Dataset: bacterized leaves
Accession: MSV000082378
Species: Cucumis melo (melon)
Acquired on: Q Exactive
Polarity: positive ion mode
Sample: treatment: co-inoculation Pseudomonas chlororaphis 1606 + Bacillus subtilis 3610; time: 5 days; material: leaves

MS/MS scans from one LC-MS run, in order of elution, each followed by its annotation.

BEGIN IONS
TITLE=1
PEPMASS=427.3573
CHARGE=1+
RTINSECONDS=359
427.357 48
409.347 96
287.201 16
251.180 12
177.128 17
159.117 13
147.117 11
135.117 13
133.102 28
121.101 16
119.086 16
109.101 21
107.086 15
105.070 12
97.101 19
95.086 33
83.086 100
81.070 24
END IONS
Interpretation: Likely formula C29H46O2 ([M+H]+, ion C29H47O2+). Likely class: Steroids and steroid derivatives.
Peak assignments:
- 427.357 C29H47O2+ precursor
- 409.347 C29H45O+ (loss of H2O)
- 287.201 C19H27O2+
- 177.128 C12H17O+
- 159.117 C12H15+
- 147.117 C11H15+
- 135.117 C10H15+
- 133.102 C10H13+
- 121.101 C9H13+
- 119.086 C9H11+
- 109.101 C8H13+
- 107.086 C8H11+
- 105.070 C8H9+
- 97.101 C7H13+
- 95.086 C7H11+
- 83.086 C6H11+
- 81.070 C6H9+

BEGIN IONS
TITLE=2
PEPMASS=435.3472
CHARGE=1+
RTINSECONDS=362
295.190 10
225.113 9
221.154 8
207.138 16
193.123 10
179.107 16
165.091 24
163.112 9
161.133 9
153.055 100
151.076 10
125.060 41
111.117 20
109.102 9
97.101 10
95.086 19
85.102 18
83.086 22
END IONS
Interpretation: The ion is C27H47O4+.
Peak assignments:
- 225.113 C12H17O4+
- 221.154 C14H21O2+
- 207.138 C13H19O2+
- 193.123 C12H17O2+
- 179.107 C11H15O2+
- 165.091 C10H13O2+
- 163.112 C11H15O+
- 161.133 C12H17+
- 153.055 C8H9O3+
- 151.076 C9H11O2+
- 125.060 C7H9O2+
- 111.117 C8H15+
- 109.102 C8H13+
- 97.101 C7H13+
- 95.086 C7H11+
- 85.102 C6H13+
- 83.086 C6H11+

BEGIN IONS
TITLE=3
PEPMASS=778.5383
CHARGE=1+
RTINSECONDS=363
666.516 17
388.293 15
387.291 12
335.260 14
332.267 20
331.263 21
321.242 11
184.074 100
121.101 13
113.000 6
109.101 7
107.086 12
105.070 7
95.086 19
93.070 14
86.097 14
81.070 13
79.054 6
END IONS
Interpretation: [M+H]+ of PC 36:6, C44H76NO8P (rule-based lipid annotation). Only the total of carbons and double bonds is known.
Peak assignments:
- 666.516 C43H71O3P+•
- 387.291 C25H39O3+
- 335.260 C21H35O3+
- 331.263 C22H35O2+
- 321.242 C20H33O3+
- 184.074 C5H15NO4P+
- 121.101 C9H13+
- 113.000 CH6O4P+
- 109.101 C8H13+
- 107.086 C8H11+
- 105.070 C8H9+
- 95.086 C7H11+
- 93.070 C7H9+
- 86.097 C5H12N+
- 81.070 C6H9+
- 79.054 C6H7+

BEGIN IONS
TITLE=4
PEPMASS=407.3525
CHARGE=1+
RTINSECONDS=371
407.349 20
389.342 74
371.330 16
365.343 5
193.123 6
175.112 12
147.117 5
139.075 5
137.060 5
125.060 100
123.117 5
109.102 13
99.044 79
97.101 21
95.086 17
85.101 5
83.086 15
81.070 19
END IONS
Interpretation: The ion is C26H47O3+.
Peak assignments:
- 407.349 C26H47O3+ precursor
- 389.342 C26H45O2+ (loss of H2O)
- 365.343 C24H45O2+ (loss of C2H2O)
- 193.123 C12H17O2+
- 175.112 C12H15O+
- 147.117 C11H15+
- 139.075 C8H11O2+
- 137.060 C8H9O2+
- 125.060 C7H9O2+
- 123.117 C9H15+
- 109.102 C8H13+
- 99.044 C5H7O2+
- 97.101 C7H13+
- 95.086 C7H11+
- 85.101 C6H13+
- 83.086 C6H11+
- 81.070 C6H9+

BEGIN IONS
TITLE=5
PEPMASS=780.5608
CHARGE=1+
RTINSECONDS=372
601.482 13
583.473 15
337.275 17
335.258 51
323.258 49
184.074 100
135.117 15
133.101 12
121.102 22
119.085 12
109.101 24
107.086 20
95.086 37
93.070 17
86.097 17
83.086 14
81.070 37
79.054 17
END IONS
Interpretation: Formula only (level 4): ion C44H78NO10+; adduct uncertain.
Peak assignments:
- 601.482 C38H65O5+
- 583.473 C38H63O4+
- 337.275 C21H37O3+
- 335.258 C21H35O3+
- 323.258 C20H35O3+
- 184.074 C9H12O4+•
- 135.117 C10H15+
- 133.101 C10H13+
- 121.102 C9H13+
- 119.085 C9H11+
- 109.101 C8H13+
- 107.086 C8H11+
- 95.086 C7H11+
- 93.070 C7H9+
- 86.097 C5H12N+
- 83.086 C6H11+
- 81.070 C6H9+
- 79.054 C6H7+

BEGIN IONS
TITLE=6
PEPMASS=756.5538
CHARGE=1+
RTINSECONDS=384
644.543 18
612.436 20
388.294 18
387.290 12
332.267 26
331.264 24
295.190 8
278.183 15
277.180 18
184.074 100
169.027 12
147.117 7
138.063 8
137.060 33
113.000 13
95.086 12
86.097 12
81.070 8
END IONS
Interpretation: Level 3: PC 34:3 | C42H78NO8P | [M+H]+.
Peak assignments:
- 387.290 C25H39O3+
- 331.264 C22H35O2+
- 295.190 C17H27O4+
- 277.180 C17H25O3+
- 184.074 C5H15NO4P+
- 169.027 C4H10O5P+
- 147.117 C11H15+
- 137.060 C8H9O2+
- 113.000 CH6O4P+
- 95.086 C7H11+
- 86.097 C5H12N+
- 81.070 C6H9+

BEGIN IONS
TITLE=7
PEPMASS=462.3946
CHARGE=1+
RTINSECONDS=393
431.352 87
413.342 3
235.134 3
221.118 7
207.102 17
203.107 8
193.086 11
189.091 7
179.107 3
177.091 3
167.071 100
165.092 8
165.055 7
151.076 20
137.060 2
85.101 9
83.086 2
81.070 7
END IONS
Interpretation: Tentative composition C29H52NO3+. This ion alone may not settle the call.
Peak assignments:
- 431.352 C28H47O3+ (loss of CH5N)
- 221.118 C13H17O3+
- 207.102 C12H15O3+
- 203.107 C13H15O2+
- 193.086 C11H13O3+
- 189.091 C12H13O2+
- 167.071 C9H11O3+
- 165.092 C10H13O2+
- 165.055 C9H9O3+
- 151.076 C9H11O2+
- 85.101 C6H13+
- 81.070 C6H9+

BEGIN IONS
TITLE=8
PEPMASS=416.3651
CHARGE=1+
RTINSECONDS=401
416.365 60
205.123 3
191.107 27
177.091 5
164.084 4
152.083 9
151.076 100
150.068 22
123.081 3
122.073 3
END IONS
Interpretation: Not annotated.

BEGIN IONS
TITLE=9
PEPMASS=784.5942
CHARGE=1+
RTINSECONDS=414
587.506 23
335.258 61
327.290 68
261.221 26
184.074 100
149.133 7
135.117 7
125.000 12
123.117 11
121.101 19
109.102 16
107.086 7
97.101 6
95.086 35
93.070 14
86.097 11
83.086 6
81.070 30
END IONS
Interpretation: Formula only (level 4): ion C44H82NO10+; adduct uncertain.
Peak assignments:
- 587.506 C38H67O4+
- 335.258 C21H35O3+
- 327.290 C20H39O3+
- 261.221 C18H29O+
- 184.074 C9H12O4+•
- 149.133 C11H17+
- 135.117 C10H15+
- 123.117 C9H15+
- 121.101 C9H13+
- 109.102 C8H13+
- 107.086 C8H11+
- 97.101 C7H13+
- 95.086 C7H11+
- 93.070 C7H9+
- 86.097 C5H12N+
- 83.086 C6H11+
- 81.070 C6H9+

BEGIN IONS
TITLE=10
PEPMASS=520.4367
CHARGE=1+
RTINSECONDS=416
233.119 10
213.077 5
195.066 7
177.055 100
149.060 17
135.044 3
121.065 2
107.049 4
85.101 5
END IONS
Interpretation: Likely formula C32H54O4 ([M+NH4]+, ion C32H58NO4+).
Peak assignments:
- 195.066 C10H11O4+
- 177.055 C10H9O3+
- 149.060 C9H9O2+
- 107.049 C7H7O+
- 85.101 C6H13+

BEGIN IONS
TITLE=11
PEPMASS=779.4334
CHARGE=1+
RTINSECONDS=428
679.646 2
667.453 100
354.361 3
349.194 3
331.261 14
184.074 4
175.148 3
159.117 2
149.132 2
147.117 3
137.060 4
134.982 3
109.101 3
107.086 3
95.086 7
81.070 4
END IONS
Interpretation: No annotation.

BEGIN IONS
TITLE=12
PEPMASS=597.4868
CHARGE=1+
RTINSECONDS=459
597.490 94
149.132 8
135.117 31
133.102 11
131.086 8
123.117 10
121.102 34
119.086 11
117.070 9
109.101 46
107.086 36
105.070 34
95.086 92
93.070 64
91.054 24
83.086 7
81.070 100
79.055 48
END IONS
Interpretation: Tentative composition C39H65O4+.
Peak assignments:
- 597.490 C39H65O4+ precursor
- 149.132 C11H17+
- 135.117 C10H15+
- 133.102 C10H13+
- 131.086 C10H11+
- 123.117 C9H15+
- 121.102 C9H13+
- 119.086 C9H11+
- 117.070 C9H9+
- 109.101 C8H13+
- 107.086 C8H11+
- 105.070 C8H9+
- 95.086 C7H11+
- 93.070 C7H9+
- 91.054 C7H7+
- 83.086 C6H11+
- 81.070 C6H9+
- 79.055 C6H7+

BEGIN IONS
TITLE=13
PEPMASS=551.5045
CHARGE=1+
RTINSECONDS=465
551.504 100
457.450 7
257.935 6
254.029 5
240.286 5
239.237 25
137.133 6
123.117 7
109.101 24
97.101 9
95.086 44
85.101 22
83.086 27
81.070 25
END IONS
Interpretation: The ion is C35H67O4+. Likely class: Glycerolipids.
Peak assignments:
- 551.504 C35H67O4+ precursor
- 239.237 C16H31O+
- 137.133 C10H17+
- 123.117 C9H15+
- 109.101 C8H13+
- 97.101 C7H13+
- 95.086 C7H11+
- 85.101 C6H13+
- 83.086 C6H11+
- 81.070 C6H9+
